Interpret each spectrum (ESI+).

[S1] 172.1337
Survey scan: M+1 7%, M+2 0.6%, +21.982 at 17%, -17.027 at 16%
* (55.0545; 9) [C4H7+ (C5H11NO2 lost)]
* (57.0701; 8) [C4H9+ (C5H9NO2 lost)]
* (67.0544; 66) [C5H7+ (C4H11NO2 lost)]
* (81.0701; 12) [C6H9+ (C3H9NO2 lost)]
* (83.0857; 9) [C6H11+ (C3H7NO2 lost)]
* (95.0860; 9) [C7H11+ (C2H7NO2 lost)]
* (109.1015; 100) [C8H13+ (CH5NO2 lost)]
* (119.0856; 7) [C9H11+ (2 H2O + NH3 lost)]
* (126.1112; 12)
* (155.1072; 20) [C9H15O2+ (NH3 lost)]
Assignment: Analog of FA 9:2; mass difference +17.0265, +H3N. Ion formula C9H18NO2+. Suggests ammonia added, most simply the ammonium adduct of the same compound. Treat the relationship as a lead only. RT 20.7 min. Collision energy 40.

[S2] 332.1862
* (58.0655; 25) [C3H8N+]
* (91.0545; 100) [C7H7+]
* (98.9843; 6)
* (117.0705; 6) [C9H9+]
* (119.0858; 6) [C9H11+]
* (131.0858; 9) [C10H11+]
* (149.0600; 8) [C9H9O2+ (C10H17NO2 lost)]
* (216.1393; 7) [C14H18NO+ (C5H8O3 lost)]
* (240.2686; 25)
* (244.1338; 52) [C15H18NO2+ (C4H8O2 lost)]
Assignment: Composition C19H26NO4+; not identified further. (p = 0.95). RT 20.6 min. Collision energy 40.

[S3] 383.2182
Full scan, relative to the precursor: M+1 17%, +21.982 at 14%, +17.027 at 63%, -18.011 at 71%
* (98.0796; 8)
* (145.0868; 17) [C7H13O3+]
* (165.1395; 28) [C10H17N2+]
* (193.1338; 100) [C11H17N2O+ (C8H14O5 lost)]
* (313.1410; 9) [C14H21N2O6+ (C5H10 lost)]
* (313.1759; 46) [C15H25N2O5+ (C4H6O lost)]
* (327.0798; 19)
* (342.2964; 8)
* (364.8690; 14)
* (365.2091; 14) [C19H29N2O5+ (H2O lost)]
Assignment: Formula only (level 4): C19H30N2O6, [M+H]+. RT 20.6 min. Collision energy 40.

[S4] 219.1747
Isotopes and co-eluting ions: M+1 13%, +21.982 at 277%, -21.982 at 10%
* (77.0388; 11) [C6H5+ (C9H18O lost)]
* (93.0699; 7) [C7H9+ (C8H14O lost)]
* (95.0492; 23) [C6H7O+ (C9H16 lost)]
* (105.0452; 11)
* (121.1015; 7) [C9H13+ (C6H10O lost)]
* (133.1017; 5) [C10H13+ (C5H10O lost)]
* (141.0007; 22)
* (175.0857; 6)
* (203.1437; 17) [C14H19O+ (CH4 lost)]
* (219.1747; 100) [precursor]
Assignment: Composition C15H23O+; not identified further. (p = 0.98). RT 20.6 min. Collision energy 40.
Chance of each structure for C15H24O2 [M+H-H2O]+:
  3,5-Di-tert-butyl-4-hydroxybenzyl alcohol, CC(C)(C)c1cc(CO)cc(C(C)(C)C)c1O, p=30%
  not listed, p=70%

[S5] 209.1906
* (81.0702; 21) [C6H9+ (C8H16O lost)]
* (93.0702; 15) [C7H9+ (C7H16O lost)]
* (95.0856; 20) [C7H11+ (C7H14O lost)]
* (107.0856; 25) [C8H11+ (C6H14O lost)]
* (109.1016; 17) [C8H13+ (C6H12O lost)]
* (117.9597; 19)
* (125.0964; 20) [C8H13O+ (C6H12 lost)]
* (135.1166; 21) [C10H15+ (C4H10O lost)]
* (153.1277; 18) [C10H17O+ (C4H8 lost)]
* (209.1895; 100) [precursor]
Assignment: Composition C14H25O+; not identified further. (p = 1.00). RT 20.6 min. Collision energy 40.

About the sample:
Acquired on: Thermo Q Exactive HF-X Orbitrap
Run details: method: positive ion data-dependent MS/MS; run type: pooled QC; material: Blood (serum); chromatography: HILIC; SeQuant ZIC- pHILIC (150 x 2.1mm,5um)
Project: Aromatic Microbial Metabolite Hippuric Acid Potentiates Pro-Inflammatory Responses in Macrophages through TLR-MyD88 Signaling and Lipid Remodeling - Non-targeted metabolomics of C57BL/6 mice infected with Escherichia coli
